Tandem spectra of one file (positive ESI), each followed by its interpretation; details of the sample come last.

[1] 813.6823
60.0814 58 C3H10N+
71.0735 31
86.0968 287 C5H12N+
87.1001 30
98.9844 33
104.1072 23
124.9998 205 C2H6O4P+
184.0732 999 C5H15NO4P+
185.0767 106
186.0776 38
Annotation: sphingomyelin; SM 42:2;O2; C47H93N2O6P; [M+H]+. Retention 244 s.

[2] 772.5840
60.0814 55 C3H10N+
71.0735 34
86.0968 278 C5H12N+
98.9845 31
104.1073 21
124.9998 194 C2H6O4P+
184.0732 999 C5H15NO4P+
185.0769 52
Annotation: Composition C43H83NO8P+; not identified further. (p = 0.99). Retention 244 s.

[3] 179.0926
56.0138 97 C2H2NO+ loss of C6H9N3
58.0659 250 C3H8N+ loss of C5H3N3O
67.0548 110 C5H7+ loss of C3H4N4O
68.0500 149 C4H6N+ loss of C4H5N3O
69.0454 106 C3H5N2+ loss of C5H6N2O
79.0547 100 C6H7+ loss of C2H4N4O
81.0702 159 C6H9+ loss of C2H2N4O
88.0221 160
91.0546 377
93.0700 51
95.0608 386 C5H7N2+ loss of C3H4N2O
95.0858 46
96.0560 132 C4H6N3+ loss of C4H5NO
97.0399 90 C4H5N2O+ loss of C4H6N2
99.0555 52 C4H7N2O+ loss of C4H4N2
105.0699 89
108.0444 78 C6H6NO+ loss of C2H5N3
109.0762 52 C6H9N2+ loss of C2H2N2O
110.0601 47 C6H8NO+ loss of C2H3N3
110.0718 176 C5H8N3+ loss of C3H3NO
111.0919 49 C6H11N2+ loss of C2N2O
116.9721 311
119.0492 447
120.0555 51
121.1012 90
122.0714 83 C6H8N3+ loss of C2H3NO
132.0808 142
134.0961 94
136.0870 141 C7H10N3+ loss of HNCO
137.0820 999 C6H9N4+ loss of C2H2O
138.0661 52 C6H8N3O+ loss of C2H3N
139.0977 97
139.9876 203
152.0711 64
161.0822 51 C8H9N4+ loss of H2O
179.0936 340 precursor
Annotation: Tentative composition C8H11N4O+. (p = 0.76). Retention 246 s.

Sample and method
Source: Mus musculus
MS platform: Q Exactive Plus
Health: healthy
Time: 17 days after infection
Treatment: uninfected, no treatment
Material: oesophagus
Strain: C3H/HeJ
Method: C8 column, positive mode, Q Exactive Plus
Project: carnitine treatment, acute stage Chagas disease, liver and oesophagus, positive mode
